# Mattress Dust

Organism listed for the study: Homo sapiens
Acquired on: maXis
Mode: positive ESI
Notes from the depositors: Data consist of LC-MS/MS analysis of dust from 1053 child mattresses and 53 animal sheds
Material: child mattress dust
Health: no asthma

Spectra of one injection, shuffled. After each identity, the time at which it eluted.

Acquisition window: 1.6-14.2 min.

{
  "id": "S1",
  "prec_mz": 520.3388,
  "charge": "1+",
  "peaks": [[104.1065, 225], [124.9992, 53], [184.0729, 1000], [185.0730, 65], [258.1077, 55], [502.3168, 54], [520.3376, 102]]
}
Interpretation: lysophosphatidylcholine; LPC 18:2; C26H50NO7P; [M+H]+. The chain is known only by its carbons and double bonds. It comes off at 7.8 min.
Peak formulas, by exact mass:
520.3376 precursor
258.1077 C8H21NO6P+
184.0729 C5H15NO4P+
124.9992 C2H6O4P+
104.1065 C5H14NO+

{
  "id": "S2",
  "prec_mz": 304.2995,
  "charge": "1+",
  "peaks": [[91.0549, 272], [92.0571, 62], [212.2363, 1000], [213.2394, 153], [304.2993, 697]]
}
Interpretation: [M]+ of C21H38N: Benzododecinium, CCCCCCCCCCCC[N+](C)(C)Cc1ccccc1, or an isomer much like it. Likely class: Benzene and substituted derivatives. Confidence 0.97. It comes off at 7.7 min.
Peak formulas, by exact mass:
304.2993 precursor
212.2363 C14H30N+ loss of C7H8
91.0549 C7H7+
Candidates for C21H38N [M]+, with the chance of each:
Benzododecinium, CCCCCCCCCCCC[N+](C)(C)Cc1ccccc1 97%
something else 3%

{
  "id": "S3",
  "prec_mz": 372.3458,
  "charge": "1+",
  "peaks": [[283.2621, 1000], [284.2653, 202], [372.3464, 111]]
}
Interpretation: Composition C22H46NO3+; not identified further. Confidence 0.98. It comes off at 8.3 min.
Peak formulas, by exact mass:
372.3464 precursor
283.2621 C18H35O2+ loss of C4H11NO

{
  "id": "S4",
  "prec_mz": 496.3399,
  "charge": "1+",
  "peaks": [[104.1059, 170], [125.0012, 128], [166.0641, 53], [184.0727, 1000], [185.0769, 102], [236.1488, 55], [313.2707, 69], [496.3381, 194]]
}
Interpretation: [M+H]+ of LPC 16:0, C24H50NO7P (rule-based lipid annotation). The spectrum gives chain length, not branching or attachment site. It comes off at 8.0 min.
Peak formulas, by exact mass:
496.3381 precursor
313.2707 C19H37O3+
184.0727 C5H15NO4P+
125.0012 C2H6O4P+
104.1059 C5H14NO+

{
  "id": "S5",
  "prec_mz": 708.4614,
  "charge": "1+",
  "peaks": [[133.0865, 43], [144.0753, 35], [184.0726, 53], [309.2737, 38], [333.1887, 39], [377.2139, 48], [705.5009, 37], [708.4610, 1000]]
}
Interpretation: Formula only (level 4): ion C39H67NO8P+; adduct uncertain. It comes off at 11.0 min.
Peak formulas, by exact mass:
708.4610 precursor
184.0726 C5H15NO4P+

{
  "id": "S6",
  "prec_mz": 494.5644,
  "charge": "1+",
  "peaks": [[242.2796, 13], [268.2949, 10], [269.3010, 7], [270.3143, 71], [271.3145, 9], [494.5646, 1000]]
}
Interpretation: Composition C34H72N+; not identified further. Likely class: Organonitrogen compounds. Confidence 0.95. It comes off at 12.1 min.
Peak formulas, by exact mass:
494.5646 precursor
270.3143 C18H40N+

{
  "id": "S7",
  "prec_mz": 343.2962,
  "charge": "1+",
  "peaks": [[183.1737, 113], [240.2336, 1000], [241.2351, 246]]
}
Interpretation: Composition C19H39N2O3+; not identified further. Likely class: Carboxylic acids and derivatives. Confidence 1.00. It comes off at 6.5 min.
Peak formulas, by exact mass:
240.2336 C15H30NO+
183.1737 C12H23O+

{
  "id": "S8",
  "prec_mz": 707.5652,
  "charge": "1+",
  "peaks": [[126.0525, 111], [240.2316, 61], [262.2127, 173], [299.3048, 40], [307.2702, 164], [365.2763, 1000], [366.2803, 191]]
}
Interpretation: Composition C38H76N4NaO6+; not identified further. Likely class: Carboxylic acids and derivatives. Confidence 0.98. It comes off at 6.5 min.
Peak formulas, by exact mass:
299.3048 C18H39N2O+
240.2316 C15H30NO+
